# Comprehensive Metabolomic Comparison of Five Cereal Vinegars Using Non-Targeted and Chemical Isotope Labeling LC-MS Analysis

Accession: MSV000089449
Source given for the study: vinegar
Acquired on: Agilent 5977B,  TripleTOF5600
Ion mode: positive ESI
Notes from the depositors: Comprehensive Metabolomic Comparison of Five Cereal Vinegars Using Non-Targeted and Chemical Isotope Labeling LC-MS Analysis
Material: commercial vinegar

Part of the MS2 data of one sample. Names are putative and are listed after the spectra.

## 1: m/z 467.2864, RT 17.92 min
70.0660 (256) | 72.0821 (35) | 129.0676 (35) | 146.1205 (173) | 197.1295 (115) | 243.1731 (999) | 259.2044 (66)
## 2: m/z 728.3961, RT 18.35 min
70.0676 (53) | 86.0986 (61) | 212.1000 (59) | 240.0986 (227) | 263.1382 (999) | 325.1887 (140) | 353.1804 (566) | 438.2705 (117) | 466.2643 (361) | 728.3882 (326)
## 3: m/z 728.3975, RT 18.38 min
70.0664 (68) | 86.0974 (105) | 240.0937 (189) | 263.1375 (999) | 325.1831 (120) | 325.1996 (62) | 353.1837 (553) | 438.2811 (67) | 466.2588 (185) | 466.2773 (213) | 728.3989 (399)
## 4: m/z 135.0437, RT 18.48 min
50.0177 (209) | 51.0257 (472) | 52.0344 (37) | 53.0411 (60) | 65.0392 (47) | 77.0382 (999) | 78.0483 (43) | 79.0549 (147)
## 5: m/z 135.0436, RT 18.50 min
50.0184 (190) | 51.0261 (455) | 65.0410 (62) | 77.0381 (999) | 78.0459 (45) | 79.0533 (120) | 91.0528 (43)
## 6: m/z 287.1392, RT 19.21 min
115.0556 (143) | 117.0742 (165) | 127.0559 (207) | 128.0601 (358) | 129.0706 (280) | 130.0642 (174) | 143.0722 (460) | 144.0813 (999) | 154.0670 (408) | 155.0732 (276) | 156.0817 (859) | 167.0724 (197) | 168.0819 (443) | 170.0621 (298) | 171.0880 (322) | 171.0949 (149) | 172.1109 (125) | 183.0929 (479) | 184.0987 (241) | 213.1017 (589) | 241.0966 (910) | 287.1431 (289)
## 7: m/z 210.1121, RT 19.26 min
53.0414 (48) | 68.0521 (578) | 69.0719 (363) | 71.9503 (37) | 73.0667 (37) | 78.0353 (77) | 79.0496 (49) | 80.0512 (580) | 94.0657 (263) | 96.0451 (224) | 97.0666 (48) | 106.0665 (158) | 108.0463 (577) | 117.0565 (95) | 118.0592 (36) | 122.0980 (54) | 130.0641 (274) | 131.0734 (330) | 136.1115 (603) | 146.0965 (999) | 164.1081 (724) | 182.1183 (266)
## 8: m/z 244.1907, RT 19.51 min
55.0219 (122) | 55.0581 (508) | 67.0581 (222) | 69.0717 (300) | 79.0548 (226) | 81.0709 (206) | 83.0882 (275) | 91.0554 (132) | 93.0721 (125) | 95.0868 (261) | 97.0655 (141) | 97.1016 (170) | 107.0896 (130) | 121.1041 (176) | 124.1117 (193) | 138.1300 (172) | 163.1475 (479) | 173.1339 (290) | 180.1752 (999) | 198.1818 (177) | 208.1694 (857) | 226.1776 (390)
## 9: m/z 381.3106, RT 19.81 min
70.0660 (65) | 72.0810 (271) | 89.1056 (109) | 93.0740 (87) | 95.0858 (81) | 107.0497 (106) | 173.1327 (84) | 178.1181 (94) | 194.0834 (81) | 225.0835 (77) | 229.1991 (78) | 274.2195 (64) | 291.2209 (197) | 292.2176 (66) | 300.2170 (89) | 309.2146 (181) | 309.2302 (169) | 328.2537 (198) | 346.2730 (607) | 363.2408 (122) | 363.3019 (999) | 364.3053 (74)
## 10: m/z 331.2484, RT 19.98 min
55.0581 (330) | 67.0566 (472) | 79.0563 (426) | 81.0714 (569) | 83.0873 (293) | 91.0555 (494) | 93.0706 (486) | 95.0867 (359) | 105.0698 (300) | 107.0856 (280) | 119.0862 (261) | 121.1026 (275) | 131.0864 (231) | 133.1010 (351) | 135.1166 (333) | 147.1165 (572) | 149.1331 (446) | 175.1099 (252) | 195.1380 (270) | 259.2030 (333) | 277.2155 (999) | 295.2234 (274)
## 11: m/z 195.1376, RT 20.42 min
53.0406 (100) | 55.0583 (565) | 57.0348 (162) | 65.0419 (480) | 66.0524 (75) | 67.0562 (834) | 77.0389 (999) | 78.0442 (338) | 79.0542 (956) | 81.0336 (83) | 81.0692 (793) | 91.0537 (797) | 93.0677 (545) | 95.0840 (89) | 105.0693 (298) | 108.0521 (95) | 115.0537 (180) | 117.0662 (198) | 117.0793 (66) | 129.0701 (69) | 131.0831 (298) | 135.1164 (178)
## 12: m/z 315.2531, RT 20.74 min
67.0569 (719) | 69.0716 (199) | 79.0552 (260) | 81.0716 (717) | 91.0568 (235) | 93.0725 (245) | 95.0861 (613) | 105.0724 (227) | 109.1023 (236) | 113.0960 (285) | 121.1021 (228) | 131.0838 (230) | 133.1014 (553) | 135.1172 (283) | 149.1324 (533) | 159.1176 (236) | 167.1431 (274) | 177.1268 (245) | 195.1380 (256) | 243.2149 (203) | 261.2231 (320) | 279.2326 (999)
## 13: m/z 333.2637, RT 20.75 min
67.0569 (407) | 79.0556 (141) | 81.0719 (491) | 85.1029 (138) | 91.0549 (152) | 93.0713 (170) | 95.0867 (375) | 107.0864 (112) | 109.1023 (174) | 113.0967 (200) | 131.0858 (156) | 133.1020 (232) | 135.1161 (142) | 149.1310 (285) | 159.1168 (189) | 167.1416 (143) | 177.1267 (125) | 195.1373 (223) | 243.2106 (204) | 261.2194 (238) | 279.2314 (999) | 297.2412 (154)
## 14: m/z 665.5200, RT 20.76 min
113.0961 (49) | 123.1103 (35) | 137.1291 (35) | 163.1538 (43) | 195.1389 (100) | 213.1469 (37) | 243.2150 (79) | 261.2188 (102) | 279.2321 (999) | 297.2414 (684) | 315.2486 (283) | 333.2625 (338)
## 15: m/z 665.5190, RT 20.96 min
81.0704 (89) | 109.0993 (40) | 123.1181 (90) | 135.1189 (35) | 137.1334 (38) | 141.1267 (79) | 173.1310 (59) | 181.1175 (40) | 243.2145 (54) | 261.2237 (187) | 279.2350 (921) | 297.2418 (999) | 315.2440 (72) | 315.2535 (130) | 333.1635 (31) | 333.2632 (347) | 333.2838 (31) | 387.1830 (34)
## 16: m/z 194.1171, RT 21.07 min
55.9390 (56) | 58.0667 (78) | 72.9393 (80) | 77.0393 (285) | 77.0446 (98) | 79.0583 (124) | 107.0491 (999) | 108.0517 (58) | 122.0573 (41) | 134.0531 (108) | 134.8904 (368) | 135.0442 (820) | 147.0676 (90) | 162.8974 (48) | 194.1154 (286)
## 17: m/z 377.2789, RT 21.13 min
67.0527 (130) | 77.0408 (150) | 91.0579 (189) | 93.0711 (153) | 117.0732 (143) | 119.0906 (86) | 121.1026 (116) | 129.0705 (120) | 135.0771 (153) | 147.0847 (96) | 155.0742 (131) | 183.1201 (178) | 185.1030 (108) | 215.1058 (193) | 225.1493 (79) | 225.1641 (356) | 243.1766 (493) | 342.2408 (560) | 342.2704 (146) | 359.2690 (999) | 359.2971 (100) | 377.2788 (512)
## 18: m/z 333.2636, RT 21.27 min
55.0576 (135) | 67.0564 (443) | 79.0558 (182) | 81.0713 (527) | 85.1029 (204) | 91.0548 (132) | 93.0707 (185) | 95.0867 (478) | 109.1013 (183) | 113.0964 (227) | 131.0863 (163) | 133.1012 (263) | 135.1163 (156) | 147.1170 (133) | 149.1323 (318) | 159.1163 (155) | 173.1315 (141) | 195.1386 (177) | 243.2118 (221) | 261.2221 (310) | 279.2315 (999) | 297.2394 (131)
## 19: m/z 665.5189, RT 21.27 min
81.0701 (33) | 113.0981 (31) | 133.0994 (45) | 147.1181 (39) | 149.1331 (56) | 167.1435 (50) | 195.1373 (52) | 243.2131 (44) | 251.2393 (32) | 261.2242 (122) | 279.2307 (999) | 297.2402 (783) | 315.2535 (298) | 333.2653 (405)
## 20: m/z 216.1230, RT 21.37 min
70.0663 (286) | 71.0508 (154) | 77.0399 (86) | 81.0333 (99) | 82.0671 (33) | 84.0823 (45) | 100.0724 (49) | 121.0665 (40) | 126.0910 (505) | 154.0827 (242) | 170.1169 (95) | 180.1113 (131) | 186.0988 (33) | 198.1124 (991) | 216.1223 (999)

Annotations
1 (467.2864): Ion C23H39N4O6+, likely [M+H]+ of C23H38N4O6; structure open. Likely class: Polypeptides.
Fragment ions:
70.0660 C4H8N+
197.1295 C10H17N2O2+
243.1731 C15H21N3+•
2 (728.3961): Ion C36H54N7O9+, likely [M+H]+ of C36H53N7O9; structure open. Likely class: Polypeptides. Estimated probability 0.97.
Structure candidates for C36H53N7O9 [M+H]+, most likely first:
CCC(C)C(NC(=O)C(CCC(N)=O)NC(=O)C1CCC(=O)N1)C(=O)NC(C(=O)N1CCCC1C(=O)NC(Cc1ccccc1)C(=O)O)C(C)CC (in silico) (0.10)
something else (0.90)
3 (728.3975): Ion C36H54N7O9+, likely [M+H]+ of C36H53N7O9; structure open. Likely class: Polypeptides. Estimated probability 0.95.
Fragment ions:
70.0664 C4H8N+
86.0974 C5H12N+
240.0937 C5H14N5O6+
325.1831 C10H25N6O6+
728.3989 C36H54N7O9+ (precursor)
Structure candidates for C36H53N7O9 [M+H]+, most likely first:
CCC(C)C(NC(=O)C(CCC(N)=O)NC(=O)C1CCC(=O)N1)C(=O)NC(C(=O)N1CCCC1C(=O)NC(Cc1ccccc1)C(=O)O)C(C)CC (in silico) (0.10)
something else (0.90)
4 (135.0437): Ion C8H7O2+, likely [M+H]+ of C8H6O2; structure open. Estimated probability 0.80.
Fragment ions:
65.0392 C5H5+ loss of C3H2O2
77.0382 C6H5+ loss of C2H2O2
79.0549 C6H7+ loss of C2O2
5 (135.0436): Ion C8H7O2+, likely [M+H]+ of C8H6O2; structure open.
Fragment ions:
77.0381 C6H5+ loss of C2H2O2
6 (287.1392): Ion C16H19N2O3+, likely [M+H]+ of C16H18N2O3; structure open. Estimated probability 0.95.
Fragment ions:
115.0556 C9H7+
129.0706 C10H9+
144.0813 C10H10N+
155.0732 C11H9N+•
156.0817 C11H10N+
167.0724 C12H9N+•
168.0819 C12H10N+
183.0929 C12H11N2+
184.0987 C12H12N2+•
213.1017 C13H13N2O+ loss of C3H6O2
241.0966 C14H13N2O2+ loss of C2H6O
287.1431 C16H19N2O3+ (precursor)
7 (210.1121): Ion C11H16NO3+, likely [M+H]+ of C11H15NO3; structure open. Likely class: Carboxylic acids and derivatives. Estimated probability 0.96.
Fragment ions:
94.0657 C6H8N+
96.0451 C5H6NO+
106.0665 C7H8N+
131.0734 C9H9N+•
136.1115 C9H14N+ loss of C2H2O3
146.0965 C10H12N+ loss of CH2O2 + H2O
164.1081 C10H14NO+ loss of CH2O2
182.1183 C10H16NO2+ loss of CO
Structure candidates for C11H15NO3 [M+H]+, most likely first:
2-(2-formylpyrrol-1-yl)-4-methylpentanoic acid, CC(C)CC(C(=O)O)n1cccc1C=O (0.24)
2-(2-formylpyrrol-1-yl)-3-methylpentanoic acid, CCC(C)C(C(=O)O)n1cccc1C=O (0.15)
6-(5-formyl-1H-pyrrol-2-yl)hexanoic acid, O=Cc1ccc(CCCCCC(=O)O)[nH]1 (0.05)
something else (0.56)
8 (244.1907): The ion is C13H26NO3+.
Fragment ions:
79.0548 C6H7+
81.0709 C6H9+
91.0554 C7H7+
95.0868 C7H11+
97.0655 C6H9O+
97.1016 C7H13+
124.1117 C8H14N+
163.1475 C12H19+ loss of CH7NO3
173.1339 C13H17+ loss of H9NO3
180.1752 C12H22N+ loss of CH2O2 + H2O
208.1694 C13H22NO+ loss of 2 H2O
9 (381.3106): The ion is C22H41N2O3+.
Fragment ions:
70.0660 C4H8N+
72.0810 C4H10N+
95.0858 C7H11+
107.0497 C7H7O+
173.1327 C13H17+
291.2209 C18H29NO2+•
309.2302 C18H31NO3+•
346.2730 C22H36NO2+ loss of H2O + NH3
363.3019 C22H39N2O2+ loss of H2O
10 (331.2484): The ion is C18H35O5+. Likely class: Fatty Acyls.
Fragment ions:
91.0555 C7H7+
93.0706 C7H9+
95.0867 C7H11+
105.0698 C8H9+
107.0856 C8H11+
119.0862 C9H11+
121.1026 C9H13+
131.0864 C10H11+
133.1010 C10H13+
135.1166 C10H15+
147.1165 C11H15+
149.1331 C11H17+
277.2155 C18H29O2+ loss of 3 H2O
11 (195.1376): The ion is C12H19O2+. This ion alone may not settle the call. Estimated probability 0.98.
Fragment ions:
57.0348 C3H5O+
77.0389 C6H5+
79.0542 C6H7+
81.0336 C5H5O+
81.0692 C6H9+
91.0537 C7H7+
105.0693 C8H9+ loss of C4H10O2
115.0537 C9H7+ loss of C3H12O2
129.0701 C10H9+ loss of C2H10O2
135.1164 C10H15+ loss of C2H4O2
12 (315.2531): The ion is C18H35O4+. Likely class: Fatty Acyls. Co-elutes with 14, which gives this ion as a fragment: possibly formed in the source.
Fragment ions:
79.0552 C6H7+
95.0861 C7H11+
109.1023 C8H13+
113.0960 C7H13O+
121.1021 C9H13+
133.1014 C10H13+
135.1172 C10H15+
149.1324 C11H17+
159.1176 C12H15+
167.1431 C11H19O+
261.2231 C18H29O+ loss of 3 H2O
279.2326 C18H31O2+ loss of 2 H2O
13 (333.2637): Ion C18H37O5+, likely [M+H]+ of C18H36O5; structure open. Likely class: Fatty Acyls.
Fragment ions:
91.0549 C7H7+
93.0713 C7H9+
95.0867 C7H11+
107.0864 C8H11+
109.1023 C8H13+
113.0967 C7H13O+
131.0858 C10H11+
133.1020 C10H13+
135.1161 C10H15+
159.1168 C12H15+
177.1267 C12H17O+
243.2106 C18H27+ loss of H10O5
279.2314 C18H31O2+ loss of 3 H2O
297.2412 C18H33O3+ loss of 2 H2O
Structure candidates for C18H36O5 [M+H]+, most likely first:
CCCCCC(O)C(O)CC(O)CCCCCCCCC(=O)O (in silico) (0.05)
9,10,13-trihydroxystearic acid, CCCCCC(O)CCC(O)C(O)CCCCCCCC(=O)O (0.04)
9,12,13-trihydroxyoctadecanoic acid, CCCCCC(O)C(O)CCC(O)CCCCCCCC(=O)O (in silico) (0.03)
something else (0.88)
14 (665.5200): The ion is C36H73O10+.
Fragment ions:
113.0961 C7H13O+
195.1389 C12H19O2+
279.2321 C18H31O2+
297.2414 C18H33O3+
333.2625 C18H37O5+
15 (665.5190): The ion is C36H73O10+. Likely class: Fatty Acyls.
Fragment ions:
81.0704 C6H9+
123.1181 C9H15+
141.1267 C9H17O+
261.2237 C18H29O+
297.2418 C18H33O3+
315.2535 C18H35O4+
333.2632 C18H37O5+
16 (194.1171): The ion is C11H16NO2+. Estimated probability 1.00.
Fragment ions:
77.0393 C6H5+
107.0491 C7H7O+ loss of C4H9NO
135.0442 C8H7O2+ loss of C3H9N
17 (377.2789): The ion is C22H37N2O3+. Estimated probability 0.92.
Fragment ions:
93.0711 C7H9+
121.1026 C9H13+
129.0705 C10H9+
135.0771 C4H11N2O3+
155.0742 C11H9N+•
225.1493 C13H21O3+
243.1766 C17H23O+
359.2690 C22H35N2O2+ loss of H2O
377.2788 C22H37N2O3+ (precursor)
18 (333.2636): Ion C18H37O5+, likely [M+H]+ of C18H36O5; structure open. Estimated probability 0.97.
Fragment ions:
91.0548 C7H7+
93.0707 C7H9+
95.0867 C7H11+
109.1013 C8H13+
113.0964 C7H13O+
131.0863 C10H11+
133.1012 C10H13+
135.1163 C10H15+
147.1170 C11H15+
149.1323 C11H17+
159.1163 C12H15+
243.2118 C18H27+ loss of H10O5
261.2221 C18H29O+ loss of H8O4
279.2315 C18H31O2+ loss of 3 H2O
Structure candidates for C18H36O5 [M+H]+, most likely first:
CCCCCC(O)C(O)CC(O)CCCCCCCCC(=O)O (in silico) (0.05)
9,10,13-trihydroxystearic acid, CCCCCC(O)CCC(O)C(O)CCCCCCCC(=O)O (0.04)
9,12,13-trihydroxyoctadecanoic acid, CCCCCC(O)C(O)CCC(O)CCCCCCCC(=O)O (in silico) (0.03)
something else (0.88)
19 (665.5189): The ion is C36H73O10+. Likely class: Fatty Acyls.
Fragment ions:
149.1331 C11H17+
167.1435 C11H19O+
195.1373 C12H19O2+
243.2131 C18H27+
279.2307 C18H31O2+
315.2535 C18H35O4+
333.2653 C18H37O5+
20 (216.1230): The ion is C10H18NO4+.
Fragment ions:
70.0663 C4H8N+
77.0399 C6H5+
81.0333 C5H5O+
126.0910 C7H12NO+ loss of C3H6O3
170.1169 C9H16NO2+ loss of CH2O2
198.1124 C10H16NO3+ loss of H2O
216.1223 C10H18NO4+ (precursor)
